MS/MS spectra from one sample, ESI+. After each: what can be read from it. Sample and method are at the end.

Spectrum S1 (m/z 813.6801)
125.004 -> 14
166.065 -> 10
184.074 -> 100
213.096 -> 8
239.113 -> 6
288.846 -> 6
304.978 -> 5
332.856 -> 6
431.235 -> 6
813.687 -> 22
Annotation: SM 42:2;O2, C47H93N2O6P, [M+H]+; sphingomyelin by its class-specific fragments. Only the total of carbons and double bonds is known. Observed at 10.0 min.
Peak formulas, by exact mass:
  813.687 precursor
  166.065 C12H8N+

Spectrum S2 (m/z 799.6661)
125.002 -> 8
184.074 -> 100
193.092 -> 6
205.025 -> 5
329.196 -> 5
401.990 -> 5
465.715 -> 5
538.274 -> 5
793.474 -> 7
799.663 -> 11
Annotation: Level 3: SM 41:2;O2 | C46H91N2O6P | [M+H]+. Sum composition; the individual chains are not resolved. Observed at 11.2 min.
Peak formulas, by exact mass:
  799.663 precursor
  184.074 C5H15NO4P+

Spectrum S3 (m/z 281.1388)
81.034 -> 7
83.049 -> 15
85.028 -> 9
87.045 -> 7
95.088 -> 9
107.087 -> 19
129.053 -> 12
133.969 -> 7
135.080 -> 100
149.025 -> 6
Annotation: Composition C15H21O5+; not identified further. Estimated probability 0.92. Observed at 6.8 min.
Peak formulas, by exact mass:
  135.080 C9H11O+ (loss of C6H10O4)
  87.045 C4H7O2+ (loss of C11H14O3)
  85.028 C4H5O2+ (loss of C11H16O3)
  83.049 C5H7O+ (loss of C10H14O4)
  81.034 C5H5O+

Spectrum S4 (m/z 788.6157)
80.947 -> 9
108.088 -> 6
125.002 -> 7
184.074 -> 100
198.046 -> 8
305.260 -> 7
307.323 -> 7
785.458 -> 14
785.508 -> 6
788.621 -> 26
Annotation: Level 3: PC 36:1 | C44H86NO8P | [M+H]+. Sum composition; the individual chains are not resolved. Observed at 9.6 min.
Peak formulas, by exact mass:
  788.621 precursor
  184.074 C5H15NO4P+

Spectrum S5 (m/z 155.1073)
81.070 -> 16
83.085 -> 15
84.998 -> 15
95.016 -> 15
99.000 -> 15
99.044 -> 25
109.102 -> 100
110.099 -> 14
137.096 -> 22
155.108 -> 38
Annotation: Composition C9H15O2+; not identified further. Estimated probability 0.95. Observed at 0.6 min.
Peak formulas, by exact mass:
  155.108 precursor
  137.096 C9H13O+ (loss of H2O)
  109.102 C8H13+ (loss of CH2O2)
  99.044 C5H7O2+ (loss of C4H8)
  83.085 C6H11+ (loss of C3H4O2)
  81.070 C6H9+ (loss of C3H6O2)

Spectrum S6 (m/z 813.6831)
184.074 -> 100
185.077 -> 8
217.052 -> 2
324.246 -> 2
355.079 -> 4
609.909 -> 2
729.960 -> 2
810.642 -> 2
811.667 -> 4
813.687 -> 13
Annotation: SM 42:2;O2, C47H93N2O6P, [M+H]+; sphingomyelin by its class-specific fragments. Observed at 11.1 min.

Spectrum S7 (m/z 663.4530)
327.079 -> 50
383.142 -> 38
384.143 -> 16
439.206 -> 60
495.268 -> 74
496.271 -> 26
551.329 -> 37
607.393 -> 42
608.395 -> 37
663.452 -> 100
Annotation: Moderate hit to Tris(2,4-di-tert-butylphenyl)phosphate, CC(C)(C)c1ccc(OP(=O)(Oc2ccc(C(C)(C)C)cc2C(C)(C)C)Oc2ccc(C(C)(C)C)cc2C(C)(C)C)c(C(C)(C)C)c1; C42H63O4P as [M+H]+. The formula is firmer than the structure. Compound class: Organic acids and derivatives / Organic phosphoric acids and derivatives. Observed at 14.3 min.
Peak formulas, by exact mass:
  663.452 precursor
  607.393 C38H56O4P+ (loss of C4H8)
  551.329 C34H48O4P+ (loss of C8H16)
  495.268 C30H40O4P+ (loss of C12H24)
  439.206 C26H32O4P+
  383.142 C22H24O4P+

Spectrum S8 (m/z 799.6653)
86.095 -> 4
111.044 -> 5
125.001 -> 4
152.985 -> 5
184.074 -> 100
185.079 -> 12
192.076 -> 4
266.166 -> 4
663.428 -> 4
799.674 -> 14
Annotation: SM 41:2;O2, C46H91N2O6P, [M+H]+; sphingomyelin by its class-specific fragments. Observed at 12.4 min.
Peak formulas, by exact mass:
  799.674 precursor
  184.074 C5H15NO4P+
  111.044 C6H7O2+

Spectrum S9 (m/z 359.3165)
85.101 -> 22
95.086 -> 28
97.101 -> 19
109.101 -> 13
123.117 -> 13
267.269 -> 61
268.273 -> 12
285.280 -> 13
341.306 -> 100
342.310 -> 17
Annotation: Level 3: C21H42O4 | [M+H]+ | MG 18:0 or isomer. The spectrum gives chain length, not branching or attachment site. Belongs to monoacylglycerol. Observed at 10.8 min.
Peak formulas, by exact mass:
  341.306 C21H41O3+ (loss of H2O)
  285.280 C18H37O2+ (loss of C3H6O2)
  267.269 C18H35O+ (loss of C3H8O3)
  123.117 C9H15+
  109.101 C8H13+
  97.101 C7H13+
  95.086 C7H11+
  85.101 C6H13+

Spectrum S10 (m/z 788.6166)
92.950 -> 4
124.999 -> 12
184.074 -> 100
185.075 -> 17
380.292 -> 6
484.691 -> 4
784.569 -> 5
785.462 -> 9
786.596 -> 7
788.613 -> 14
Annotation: Level 3: PC 36:1 | C44H86NO8P | [M+H]+. Observed at 10.1 min.
Peak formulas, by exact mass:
  788.613 precursor
  380.292 C19H43NO4P+
  124.999 C2H6O4P+

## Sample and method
Mass spectrometer: maXis 4G
Sample: run type: blank
Study: Nobel twin study blood plasma
Accession: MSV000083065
